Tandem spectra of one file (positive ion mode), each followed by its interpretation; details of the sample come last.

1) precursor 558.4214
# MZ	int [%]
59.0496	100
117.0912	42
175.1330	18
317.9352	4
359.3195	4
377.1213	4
C27H56O10, seen as [M+NH4]+; assigned to PPG (9), CC(O)COC(C)COC(C)COC(C)COC(C)COC(C)COC(C)COC(C)COC(C)CO. Confidence 0.96. Elutes at 4.8 min.
Assigned peaks: 59.0496 C3H7O+ | 117.0912 C6H13O2+ | 175.1330 C9H19O3+
Ranked candidates for C27H56O10 [M+NH4]+: PPG (9), CC(O)COC(C)COC(C)COC(C)COC(C)COC(C)COC(C)COC(C)COC(C)CO, p=0.96 | not listed, p=0.04

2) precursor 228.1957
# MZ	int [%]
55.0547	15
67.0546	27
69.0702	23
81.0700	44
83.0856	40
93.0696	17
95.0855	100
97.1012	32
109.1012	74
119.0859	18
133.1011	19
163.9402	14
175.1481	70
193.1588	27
Composition C13H26NO2+; not identified further. Class: Fatty Acyls. Confidence 1.00. Elutes at 4.8 min.
Assigned peaks: 55.0547 C4H7+ loss of C9H19NO2 | 67.0546 C5H7+ loss of C8H19NO2 | 69.0702 C5H9+ loss of C8H17NO2 | 81.0700 C6H9+ loss of C7H17NO2 | 83.0856 C6H11+ loss of C7H15NO2 | 93.0696 C7H9+ loss of C6H17NO2 | 95.0855 C7H11+ loss of C6H15NO2 | 97.1012 C7H13+ loss of C6H13NO2 | 109.1012 C8H13+ loss of C5H13NO2 | 119.0859 C9H11+ loss of C4H15NO2 | 133.1011 C10H13+ loss of C3H13NO2 | 175.1481 C13H19+ loss of 2 H2O + NH3 | 193.1588 C13H21O+ loss of H2O + NH3

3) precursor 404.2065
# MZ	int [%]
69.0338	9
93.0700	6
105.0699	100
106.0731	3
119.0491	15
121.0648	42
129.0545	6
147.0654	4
C22H30NO6+; most likely C22H26O6 as [M+NH4]+. No structure assigned. Confidence 0.97. Elutes at 5.0 min.
Assigned peaks: 69.0338 C4H5O+ | 93.0700 C7H9+ | 105.0699 C8H9+ | 119.0491 C8H7O+ | 121.0648 C8H9O+ | 129.0545 C6H9O3+
Ranked candidates for C22H26O6 [M+NH4]+: Cc1ccc(C2OC3COC(c4ccc(C)cc4)OC3C(C(O)CO)O2)cc1, p=0.47 | Cc1ccc(C2OCC(C(O)C(O)C3COC(c4ccc(C)cc4)O3)O2)cc1, p=0.09 | Cc1ccccc1C1OC2COC(c3ccccc3C)OC2C(C(O)CO)O1, p=0.04 | Cc1ccc(C2OCC(C3OC(c4ccc(C)cc4)OC3C(O)CO)O2)cc1, p=0.03 | not listed, p=0.37

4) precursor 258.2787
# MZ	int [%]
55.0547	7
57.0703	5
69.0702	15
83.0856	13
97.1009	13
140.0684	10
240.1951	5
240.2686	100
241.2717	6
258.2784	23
C16H36NO+; most likely C16H35NO as [M+H]+. No structure assigned. Confidence 0.98. Elutes at 4.8 min.
Assigned peaks: 55.0547 C4H7+ | 57.0703 C4H9+ | 69.0702 C5H9+ loss of C11H27NO | 83.0856 C6H11+ loss of C10H25NO | 97.1009 C7H13+ loss of C9H23NO | 240.2686 C16H34N+ loss of H2O | 258.2784 precursor
Ranked candidates for C16H35NO [M+H]+: 1-aminohexadecan-2-ol, CCCCCCCCCCCCCCC(O)CN, p=0.22 | CCCCCCCCCCCCC(O)CCCN (in silico), p=0.03 | not listed, p=0.75

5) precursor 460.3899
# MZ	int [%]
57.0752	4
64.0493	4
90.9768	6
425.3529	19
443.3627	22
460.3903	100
Composition C28H50N3O2+; not identified further. Confidence 0.95. Elutes at 4.8 min.
Assigned peaks: 425.3529 C28H45N2O+ loss of H2O + NH3 | 443.3627 C28H47N2O2+ loss of NH3 | 460.3903 precursor
Ranked candidates for C28H49N3O2 [M+H]+: CC(CCC(=O)N1CCNCC1)C1CCC2C3C(O)CC4CC(N)CCC4(C)C3CCC12C (in silico), p=0.05 | CC(CCC(=O)N1CCNCC1)C1CCC2C3CCC4CC(N)CCC4(C)C3CC(O)C12C (in silico), p=0.04 | CC(CCC(=O)NCCCCN)C1CCC2C3CCC4CC(N)CCC4(C)C3CC(=O)C12C (in silico), p=0.03 | not listed, p=0.88

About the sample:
Source given for the study: food metagenome
Mass spectrometer: maXis
Sample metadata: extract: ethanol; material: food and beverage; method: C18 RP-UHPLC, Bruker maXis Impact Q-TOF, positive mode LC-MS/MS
Project: Global Foodomics dataset 3500
